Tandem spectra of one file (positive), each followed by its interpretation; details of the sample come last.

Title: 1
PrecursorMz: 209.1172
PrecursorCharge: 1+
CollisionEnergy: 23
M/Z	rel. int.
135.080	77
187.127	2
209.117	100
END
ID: Ion formula C12H17O3+; adduct and structure open. Confidence 0.94. It comes off at 22.7 min.
Ranked candidates for C12H16O3 [M+H]+: ethyl 2-(4-methoxyphenyl)propanoate, CCOC(=O)C(C)c1ccc(OC)cc1 (0.15); something else (0.85)
Assigned peaks: 135.080 C9H11O+; 209.117 C12H17O3+ precursor

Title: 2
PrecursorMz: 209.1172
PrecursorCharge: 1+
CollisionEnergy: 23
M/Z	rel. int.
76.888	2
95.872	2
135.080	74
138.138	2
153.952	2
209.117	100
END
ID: Ion formula C12H17O3+; adduct and structure open. Confidence 0.99. It comes off at 22.9 min.
Assigned peaks: 135.080 C9H11O+; 209.117 C12H17O3+ precursor

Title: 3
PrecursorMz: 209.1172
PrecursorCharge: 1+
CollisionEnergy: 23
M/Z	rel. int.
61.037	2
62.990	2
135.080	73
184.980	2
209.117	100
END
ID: Ion formula C12H17O3+; adduct and structure open. Confidence 0.98. It comes off at 23.0 min.
Ranked candidates for C12H16O3 [M+H]+: ethyl 2-(4-methoxyphenyl)propanoate, CCOC(=O)C(C)c1ccc(OC)cc1 (0.10); something else (0.90)
Assigned peaks: 135.080 C9H11O+; 209.117 C12H17O3+ precursor

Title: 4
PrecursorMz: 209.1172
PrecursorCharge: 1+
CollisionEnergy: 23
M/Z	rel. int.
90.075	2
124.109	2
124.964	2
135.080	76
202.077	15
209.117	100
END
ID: Ion formula C12H17O3+; adduct and structure open. Confidence 0.93. It comes off at 23.2 min.
Ranked candidates for C12H16O3 [M+H]+: ethyl 2-(4-methoxyphenyl)propanoate, CCOC(=O)C(C)c1ccc(OC)cc1 (0.10); something else (0.90)
Assigned peaks: 135.080 C9H11O+; 209.117 C12H17O3+ precursor

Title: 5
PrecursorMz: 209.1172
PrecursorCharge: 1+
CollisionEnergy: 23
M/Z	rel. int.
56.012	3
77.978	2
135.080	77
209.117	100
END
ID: Ion formula C12H17O3+; adduct and structure open. Confidence 0.95. It comes off at 23.6 min.
Assigned peaks: 135.080 C9H11O+; 209.117 C12H17O3+ precursor

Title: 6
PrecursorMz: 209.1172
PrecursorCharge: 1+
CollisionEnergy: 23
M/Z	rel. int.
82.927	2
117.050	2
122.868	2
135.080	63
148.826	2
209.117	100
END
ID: Ion formula C12H17O3+; adduct and structure open. Confidence 0.96. It comes off at 24.8 min.
Ranked candidates for C12H16O3 [M+H]+: ethyl 2-(4-methoxyphenyl)propanoate, CCOC(=O)C(C)c1ccc(OC)cc1 (0.15); something else (0.85)
Assigned peaks: 135.080 C9H11O+; 209.117 C12H17O3+ precursor

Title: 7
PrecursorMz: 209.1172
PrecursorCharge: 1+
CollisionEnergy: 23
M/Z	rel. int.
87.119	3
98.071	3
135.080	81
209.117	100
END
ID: Ion formula C12H17O3+; adduct and structure open. Confidence 0.99. It comes off at 25.0 min.
Ranked candidates for C12H16O3 [M+H]+: ethyl 2-(4-methoxyphenyl)propanoate, CCOC(=O)C(C)c1ccc(OC)cc1 (0.10); something else (0.90)
Assigned peaks: 135.080 C9H11O+; 209.117 C12H17O3+ precursor

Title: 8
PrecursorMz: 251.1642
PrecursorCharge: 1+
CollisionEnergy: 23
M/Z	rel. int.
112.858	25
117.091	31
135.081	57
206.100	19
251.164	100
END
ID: Ion formula C15H23O3+; adduct and structure open. Confidence 0.99. It comes off at 25.0 min.
Assigned peaks: 117.091 C6H13O2+; 135.081 C9H11O+; 251.164 C15H23O3+ precursor

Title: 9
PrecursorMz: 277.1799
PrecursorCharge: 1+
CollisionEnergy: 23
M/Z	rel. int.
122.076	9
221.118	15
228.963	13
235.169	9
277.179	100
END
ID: Ion formula C17H25O3+; adduct and structure open. Confidence 0.93. It comes off at 25.2 min.
Ranked candidates for C17H24O3 [M+H]+: COc1cc(CC=C(C)C)c(O)c2c1CCC(C)(C)O2 (0.14); COc1c2c(cc3c1OC(C)(C)CC3)OC(C)(C)CC2 (0.04); something else (0.82)
Assigned peaks: 221.118 C13H17O3+; 235.169 C15H23O2+; 277.179 C17H25O3+ precursor

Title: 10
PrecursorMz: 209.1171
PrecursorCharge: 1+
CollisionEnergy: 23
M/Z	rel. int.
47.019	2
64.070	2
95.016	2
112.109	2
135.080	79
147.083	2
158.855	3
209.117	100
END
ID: Ion formula C12H17O3+; adduct and structure open. Confidence 0.91. It comes off at 25.3 min.
Assigned peaks: 135.080 C9H11O+; 209.117 C12H17O3+ precursor

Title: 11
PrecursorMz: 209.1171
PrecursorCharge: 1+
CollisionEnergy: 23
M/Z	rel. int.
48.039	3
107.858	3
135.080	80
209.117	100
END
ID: Ion formula C12H17O3+; adduct and structure open. Confidence 0.99. It comes off at 25.7 min.
Assigned peaks: 135.080 C9H11O+; 209.117 C12H17O3+ precursor

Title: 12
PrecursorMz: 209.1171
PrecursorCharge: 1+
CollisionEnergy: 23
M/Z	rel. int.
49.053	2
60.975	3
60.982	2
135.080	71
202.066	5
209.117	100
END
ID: Ion formula C12H17O3+; adduct and structure open. Confidence 0.99. It comes off at 26.1 min.
Assigned peaks: 135.080 C9H11O+; 209.117 C12H17O3+ precursor

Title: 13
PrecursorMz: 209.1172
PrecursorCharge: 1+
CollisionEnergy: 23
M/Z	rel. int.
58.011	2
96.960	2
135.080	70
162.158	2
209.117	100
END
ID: Ion formula C12H17O3+; adduct and structure open. Confidence 0.95. It comes off at 26.2 min.
Ranked candidates for C12H16O3 [M+H]+: ethyl 2-(4-methoxyphenyl)propanoate, CCOC(=O)C(C)c1ccc(OC)cc1 (0.15); something else (0.85)
Assigned peaks: 135.080 C9H11O+; 209.117 C12H17O3+ precursor

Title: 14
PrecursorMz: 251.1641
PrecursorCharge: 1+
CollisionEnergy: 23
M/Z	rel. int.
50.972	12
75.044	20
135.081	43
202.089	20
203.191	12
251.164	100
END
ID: Ion formula C15H23O3+; adduct and structure open. Confidence 0.94. It comes off at 26.3 min.
Assigned peaks: 75.044 C3H7O2+; 135.081 C9H11O+; 251.164 C15H23O3+ precursor

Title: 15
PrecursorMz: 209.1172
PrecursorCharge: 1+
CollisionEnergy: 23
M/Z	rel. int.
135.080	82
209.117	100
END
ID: Ion formula C12H17O3+; adduct and structure open. Confidence 0.99. It comes off at 26.4 min.
Ranked candidates for C12H16O3 [M+H]+: ethyl 2-(4-methoxyphenyl)propanoate, CCOC(=O)C(C)c1ccc(OC)cc1 (0.10); something else (0.90)
Assigned peaks: 135.080 C9H11O+; 209.117 C12H17O3+ precursor

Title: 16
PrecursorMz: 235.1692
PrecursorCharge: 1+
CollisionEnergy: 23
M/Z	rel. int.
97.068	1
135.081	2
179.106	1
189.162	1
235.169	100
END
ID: Ion formula C15H23O2+; adduct and structure open. Confidence 0.99. It comes off at 26.5 min.
Assigned peaks: 135.081 C9H11O+; 179.106 C11H15O2+; 235.169 C15H23O2+ precursor

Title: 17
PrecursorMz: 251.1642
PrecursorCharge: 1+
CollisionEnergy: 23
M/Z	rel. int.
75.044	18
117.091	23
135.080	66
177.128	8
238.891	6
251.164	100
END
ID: Ion formula C15H23O3+; adduct and structure open. Confidence 1.00. It comes off at 26.5 min.
Assigned peaks: 75.044 C3H7O2+; 117.091 C6H13O2+; 135.080 C9H11O+; 177.128 C12H17O+; 251.164 C15H23O3+ precursor

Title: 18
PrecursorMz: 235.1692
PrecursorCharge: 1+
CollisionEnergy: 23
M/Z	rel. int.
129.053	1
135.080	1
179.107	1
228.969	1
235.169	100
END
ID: Ion formula C15H23O2+; adduct and structure open. Confidence 0.98. It comes off at 26.7 min.
Assigned peaks: 135.080 C9H11O+; 179.107 C11H15O2+; 235.169 C15H23O2+ precursor

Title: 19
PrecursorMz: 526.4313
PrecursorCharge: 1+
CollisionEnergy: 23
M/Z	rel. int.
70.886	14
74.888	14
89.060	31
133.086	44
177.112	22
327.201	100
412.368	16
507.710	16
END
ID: Ion C27H60NO8+, likely [M+NH4]+ of C27H56O8; structure open. Class: Organooxygen compounds. Confidence 0.94. It comes off at 26.7 min.
Ranked candidates for C27H56O8 [M+NH4]+: CCCCCCCCCCCCCOCCOCCOCCOCCOCCOCCOCCO (0.19); CCCCCCCCCCCC(C)OCCOCCOCCOCCOCCOCCOCCO (in silico) (0.10); something else (0.71)
Assigned peaks: 327.201 C14H31O8+

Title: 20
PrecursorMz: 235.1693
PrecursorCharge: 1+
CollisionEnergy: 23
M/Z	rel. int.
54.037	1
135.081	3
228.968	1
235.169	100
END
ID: Ion formula C15H23O2+; adduct and structure open. Confidence 0.93. It comes off at 26.8 min.
Assigned peaks: 135.081 C9H11O+; 235.169 C15H23O2+ precursor

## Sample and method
Sample origin: Homo sapiens
Instrument: Thermo Orbitrap Exploris 240
Treatment: HCMV infection (TB40/E-GFP)
Material: cultured fibroblast cells
Strain: HFF-hTERT fibroblasts
Time: 72 hours post infection
Sample: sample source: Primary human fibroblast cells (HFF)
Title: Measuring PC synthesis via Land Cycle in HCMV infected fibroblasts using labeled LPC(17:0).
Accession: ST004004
